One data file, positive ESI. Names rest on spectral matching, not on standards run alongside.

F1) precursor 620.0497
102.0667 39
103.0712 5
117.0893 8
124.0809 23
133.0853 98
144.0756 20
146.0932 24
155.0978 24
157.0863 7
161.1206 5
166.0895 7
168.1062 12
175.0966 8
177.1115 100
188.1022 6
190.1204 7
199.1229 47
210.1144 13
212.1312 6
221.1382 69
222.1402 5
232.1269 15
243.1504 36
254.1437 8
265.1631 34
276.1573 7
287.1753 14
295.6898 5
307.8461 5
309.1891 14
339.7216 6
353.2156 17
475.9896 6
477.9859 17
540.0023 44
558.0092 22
No confident match or formula. Eluted at 4.4 min.

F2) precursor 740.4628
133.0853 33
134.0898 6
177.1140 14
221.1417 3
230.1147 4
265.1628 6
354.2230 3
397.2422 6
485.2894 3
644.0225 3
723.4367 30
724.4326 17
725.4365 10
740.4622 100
Composition C32H70NO17+; not identified further. Likely class: Organooxygen compounds. Estimated probability 0.99. Eluted at 3.8 min.
Assigned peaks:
  m/z 133.0853 C6H13O3+
  m/z 177.1140 C11H15NO+•
  m/z 221.1417 C13H19NO2+•
  m/z 265.1628 C12H25O6+
  m/z 354.2230 C26H28N+
  m/z 397.2422 C18H37O9+
  m/z 723.4367 C32H67O17+ loss of NH3
  m/z 724.4326 C31H66NO17+ loss of CH4
  m/z 740.4622 C32H70NO17+ precursor

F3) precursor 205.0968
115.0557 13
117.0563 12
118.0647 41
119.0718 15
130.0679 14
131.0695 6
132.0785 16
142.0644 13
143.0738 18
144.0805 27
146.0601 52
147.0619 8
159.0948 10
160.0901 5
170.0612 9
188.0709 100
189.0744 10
Tryptophan, C11H12N2O2, [M+H]+, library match (level 2). SMILES NC(Cc1c[nH]c2ccccc12)C(=O)O A positional isomer or stereoisomer could give the same spectrum. Belongs to Organoheterocyclic compounds > Indoles and derivatives. Eluted at 0.9 min.
Assigned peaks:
  m/z 117.0563 C8H7N+•
  m/z 118.0647 C8H8N+ loss of C3H5NO2
  m/z 142.0644 C10H8N+ loss of CH5NO2
  m/z 143.0738 C10H9N+•
  m/z 144.0805 C10H10N+ loss of CH3NO2
  m/z 146.0601 C9H8NO+ loss of C2H5NO
  m/z 188.0709 C11H10NO2+ loss of NH3

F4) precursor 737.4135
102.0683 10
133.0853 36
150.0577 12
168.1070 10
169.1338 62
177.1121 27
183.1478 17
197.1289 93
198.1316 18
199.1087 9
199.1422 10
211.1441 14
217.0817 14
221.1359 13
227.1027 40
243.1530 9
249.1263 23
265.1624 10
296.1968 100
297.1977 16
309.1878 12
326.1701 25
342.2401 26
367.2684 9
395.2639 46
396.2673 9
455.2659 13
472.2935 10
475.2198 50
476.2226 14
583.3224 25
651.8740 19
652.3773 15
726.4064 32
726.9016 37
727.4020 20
Not annotated. Eluted at 4.5 min.

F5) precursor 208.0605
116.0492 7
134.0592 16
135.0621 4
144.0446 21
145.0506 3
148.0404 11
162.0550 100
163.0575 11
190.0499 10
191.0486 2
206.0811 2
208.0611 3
Likely formula C10H9NO4 ([M+H]+, ion C10H10NO4+). Likely class: Indoles and derivatives. Estimated probability 0.99. Eluted at 2.8 min.
Assigned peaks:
  m/z 116.0492 C8H6N+ loss of C2H4O4
  m/z 134.0592 C8H8NO+ loss of C2H2O3
  m/z 144.0446 C9H6NO+ loss of CH2O2 + H2O
  m/z 162.0550 C9H8NO2+ loss of CH2O2
  m/z 190.0499 C10H8NO3+ loss of H2O
  m/z 208.0611 C10H10NO4+ precursor
Chance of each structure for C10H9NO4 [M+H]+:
  2-(7-hydroxy-2-oxo-1,3-dihydroindol-3-yl)acetic acid, O=C(O)CC1C(=O)Nc2c(O)cccc21, p=14%
  2-(6-hydroxy-2-oxo-1,3-dihydroindol-3-yl)acetic acid, O=C(O)CC1C(=O)Nc2cc(O)ccc21, p=5%
  2-(5-hydroxy-2-oxo-1,3-dihydroindol-3-yl)acetic acid, O=C(O)CC1C(=O)Nc2ccc(O)cc21 (in silico), p=3%
  none of these, p=78%

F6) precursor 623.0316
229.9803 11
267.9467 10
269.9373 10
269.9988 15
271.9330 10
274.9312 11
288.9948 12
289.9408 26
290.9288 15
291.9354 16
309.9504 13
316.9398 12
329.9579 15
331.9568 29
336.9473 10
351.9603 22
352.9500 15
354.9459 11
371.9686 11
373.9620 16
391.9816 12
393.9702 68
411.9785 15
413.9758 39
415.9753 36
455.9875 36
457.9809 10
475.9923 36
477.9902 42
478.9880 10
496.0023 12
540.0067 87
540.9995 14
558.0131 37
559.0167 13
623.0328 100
Not annotated. Eluted at 3.0 min.

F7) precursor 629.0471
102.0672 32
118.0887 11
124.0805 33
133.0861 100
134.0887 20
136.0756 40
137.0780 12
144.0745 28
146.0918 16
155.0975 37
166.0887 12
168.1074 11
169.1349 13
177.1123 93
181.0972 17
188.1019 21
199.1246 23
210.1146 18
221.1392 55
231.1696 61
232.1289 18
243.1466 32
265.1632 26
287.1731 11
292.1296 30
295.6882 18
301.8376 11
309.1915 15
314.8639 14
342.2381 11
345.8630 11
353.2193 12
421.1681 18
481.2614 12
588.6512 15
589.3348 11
Not annotated. Eluted at 4.4 min.

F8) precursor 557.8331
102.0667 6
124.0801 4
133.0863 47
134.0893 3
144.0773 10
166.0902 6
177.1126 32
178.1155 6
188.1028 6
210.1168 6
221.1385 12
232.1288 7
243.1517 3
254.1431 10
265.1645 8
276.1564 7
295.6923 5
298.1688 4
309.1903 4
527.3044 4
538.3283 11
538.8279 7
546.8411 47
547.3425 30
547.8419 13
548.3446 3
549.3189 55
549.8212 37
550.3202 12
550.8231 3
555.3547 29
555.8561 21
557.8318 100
Unknown. Eluted at 4.1 min.

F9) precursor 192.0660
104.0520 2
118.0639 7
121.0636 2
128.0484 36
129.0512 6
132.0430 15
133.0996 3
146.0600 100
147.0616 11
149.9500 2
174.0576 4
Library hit: (2-oxo-2,3-dihydro-1H-indol-3-yl)acetic acid; C10H9NO3; [M+H]+; C1(CC(=O)O)C(=O)Nc2ccccc21. Ambiguous: O=C(O)Cc1c(O)[nH]c2ccccc12 fits too. Belongs to Organoheterocyclic compounds / Indoles and derivatives. Eluted at 3.2 min.
Assigned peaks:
  m/z 146.0600 C9H8NO+ loss of CH2O2

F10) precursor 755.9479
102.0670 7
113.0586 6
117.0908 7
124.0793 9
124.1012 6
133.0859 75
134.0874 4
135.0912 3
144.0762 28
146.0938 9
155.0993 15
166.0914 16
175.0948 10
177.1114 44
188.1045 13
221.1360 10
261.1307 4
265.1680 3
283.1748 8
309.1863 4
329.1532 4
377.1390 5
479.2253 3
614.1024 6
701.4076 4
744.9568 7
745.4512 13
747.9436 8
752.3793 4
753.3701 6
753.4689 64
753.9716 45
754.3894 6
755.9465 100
No annotation. Eluted at 4.3 min.

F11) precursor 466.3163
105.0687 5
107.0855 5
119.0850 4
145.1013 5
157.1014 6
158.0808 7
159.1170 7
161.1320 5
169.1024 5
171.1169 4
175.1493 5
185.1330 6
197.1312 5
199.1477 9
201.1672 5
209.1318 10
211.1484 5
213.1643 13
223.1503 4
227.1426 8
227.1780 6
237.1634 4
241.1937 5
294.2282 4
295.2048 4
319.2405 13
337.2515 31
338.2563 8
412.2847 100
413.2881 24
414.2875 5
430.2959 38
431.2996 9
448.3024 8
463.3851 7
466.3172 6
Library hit: glycocholic acid; C26H43NO6; [M+H]+; CC(CCC(=O)NCC(=O)O)C1CCC2C3C(O)CC4CC(O)CCC4(C)C3CC(O)C12C. Compound class: Lipids and lipid-like molecules / Steroids and steroid derivatives. Eluted at 4.8 min.
Assigned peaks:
  m/z 157.1014 C12H13+
  m/z 158.0808 C7H12NO3+
  m/z 159.1170 C12H15+
  m/z 171.1169 C13H15+
  m/z 185.1330 C14H17+
  m/z 197.1312 C15H17+
  m/z 199.1477 C15H19+
  m/z 209.1318 C16H17+
  m/z 211.1484 C16H19+
  m/z 213.1643 C16H21+
  m/z 227.1426 C16H19O+
  m/z 227.1780 C17H23+
  m/z 241.1937 C18H25+
  m/z 319.2405 C24H31+ loss of C2H13NO6
  m/z 337.2515 C24H33O+ loss of C2H11NO5
  m/z 412.2847 C26H38NO3+ loss of 3 H2O
  m/z 430.2959 C26H40NO4+ loss of 2 H2O
  m/z 466.3172 C26H44NO6+ precursor

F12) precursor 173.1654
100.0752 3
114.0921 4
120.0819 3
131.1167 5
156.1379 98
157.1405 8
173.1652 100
Likely formula C9H20N2O ([M+H]+, ion C9H21N2O+). Estimated probability 0.99. Eluted at 0.6 min.
Assigned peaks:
  m/z 156.1379 C9H18NO+ loss of NH3
  m/z 173.1652 C9H21N2O+ precursor

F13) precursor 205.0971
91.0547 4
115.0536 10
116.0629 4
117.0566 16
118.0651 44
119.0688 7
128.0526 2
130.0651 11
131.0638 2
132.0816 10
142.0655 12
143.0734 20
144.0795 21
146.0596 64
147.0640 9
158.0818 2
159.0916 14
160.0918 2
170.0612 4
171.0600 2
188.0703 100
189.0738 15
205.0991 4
[M+H]+ of Tryptophan (C11H12N2O2); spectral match. NC(Cc1c[nH]c2ccccc12)C(=O)O. Class: Organoheterocyclic compounds / Indoles and derivatives. Eluted at 1.1 min.
Assigned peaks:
  m/z 91.0547 C7H7+ loss of C4H6N2O2
  m/z 115.0536 C9H7+ loss of C2H6N2O2
  m/z 117.0566 C8H7N+•
  m/z 118.0651 C8H8N+ loss of C3H5NO2
  m/z 130.0651 C9H8N+ indolylmethyl (quinolinium)
  m/z 132.0816 C9H10N+ loss of C2H3NO2
  m/z 142.0655 C10H8N+ loss of CH5NO2
  m/z 143.0734 C10H9N+•
  m/z 146.0596 C9H8NO+ loss of C2H5NO
  m/z 159.0916 C10H11N2+ tryptophan immonium
  m/z 170.0612 C11H8NO+ loss of H2O + NH3
  m/z 188.0703 C11H10NO2+ loss of NH3
  m/z 205.0991 C11H13N2O2+ precursor

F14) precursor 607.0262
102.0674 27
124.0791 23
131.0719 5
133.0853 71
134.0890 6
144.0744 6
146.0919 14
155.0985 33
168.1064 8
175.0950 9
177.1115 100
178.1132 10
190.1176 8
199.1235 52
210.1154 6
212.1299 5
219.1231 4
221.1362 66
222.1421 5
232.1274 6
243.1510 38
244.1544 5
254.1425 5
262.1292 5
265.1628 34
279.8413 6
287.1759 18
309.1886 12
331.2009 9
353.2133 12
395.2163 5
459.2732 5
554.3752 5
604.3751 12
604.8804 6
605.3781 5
Unassigned. Eluted at 4.4 min.

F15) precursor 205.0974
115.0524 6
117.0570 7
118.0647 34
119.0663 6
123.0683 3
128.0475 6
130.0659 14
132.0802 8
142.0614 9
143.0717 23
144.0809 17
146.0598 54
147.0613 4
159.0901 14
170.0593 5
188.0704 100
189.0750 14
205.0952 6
[M+H]+ of Tryptophan (C11H12N2O2); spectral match. NC(Cc1c[nH]c2ccccc12)C(=O)O. Class: Indoles and derivatives. Eluted at 0.9 min.
Assigned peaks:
  m/z 118.0647 C8H8N+ loss of C3H5NO2
  m/z 130.0659 C9H8N+ indolylmethyl (quinolinium)
  m/z 132.0802 C9H10N+ loss of C2H3NO2
  m/z 144.0809 C10H10N+ loss of CH3NO2
  m/z 146.0598 C9H8NO+ loss of C2H5NO
  m/z 170.0593 C11H8NO+ loss of H2O + NH3
  m/z 188.0704 C11H10NO2+ loss of NH3
  m/z 205.0952 C11H13N2O2+ precursor

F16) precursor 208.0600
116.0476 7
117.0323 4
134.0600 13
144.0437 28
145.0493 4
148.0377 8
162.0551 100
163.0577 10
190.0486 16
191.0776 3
Likely formula C10H9NO4 ([M+H]+, ion C10H10NO4+). Likely class: Indoles and derivatives. Estimated probability 0.98. Eluted at 2.7 min.
Assigned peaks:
  m/z 134.0600 C8H8NO+ loss of C2H2O3
  m/z 144.0437 C9H6NO+ loss of CH2O2 + H2O
  m/z 162.0551 C9H8NO2+ loss of CH2O2
  m/z 190.0486 C10H8NO3+ loss of H2O
Chance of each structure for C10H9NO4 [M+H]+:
  2-(7-hydroxy-2-oxo-1,3-dihydroindol-3-yl)acetic acid, O=C(O)CC1C(=O)Nc2c(O)cccc21, p=14%
  2-(6-hydroxy-2-oxo-1,3-dihydroindol-3-yl)acetic acid, O=C(O)CC1C(=O)Nc2cc(O)ccc21, p=5%
  2-(5-hydroxy-2-oxo-1,3-dihydroindol-3-yl)acetic acid, O=C(O)CC1C(=O)Nc2ccc(O)cc21 (in silico), p=3%
  none of these, p=78%

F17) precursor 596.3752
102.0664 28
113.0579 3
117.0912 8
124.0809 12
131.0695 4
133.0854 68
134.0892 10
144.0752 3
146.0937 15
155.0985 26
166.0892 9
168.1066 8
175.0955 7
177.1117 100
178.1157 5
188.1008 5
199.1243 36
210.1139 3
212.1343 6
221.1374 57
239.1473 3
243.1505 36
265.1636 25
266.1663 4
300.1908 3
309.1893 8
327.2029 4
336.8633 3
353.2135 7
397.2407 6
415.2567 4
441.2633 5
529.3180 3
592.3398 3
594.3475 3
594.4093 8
Unassigned. Eluted at 4.4 min.

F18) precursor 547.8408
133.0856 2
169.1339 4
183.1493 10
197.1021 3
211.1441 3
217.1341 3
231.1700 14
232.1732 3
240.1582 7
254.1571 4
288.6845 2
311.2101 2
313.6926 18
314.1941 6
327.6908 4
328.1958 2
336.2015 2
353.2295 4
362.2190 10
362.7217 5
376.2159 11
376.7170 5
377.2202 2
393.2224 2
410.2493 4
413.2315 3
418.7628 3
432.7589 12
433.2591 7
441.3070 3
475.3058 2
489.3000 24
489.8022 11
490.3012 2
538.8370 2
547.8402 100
Unknown. Eluted at 4.2 min.

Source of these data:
Species: Homo sapiens
Mass spectrometer: maXis
Study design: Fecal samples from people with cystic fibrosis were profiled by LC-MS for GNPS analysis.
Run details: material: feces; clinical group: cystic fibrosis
Project: CF Fecal study
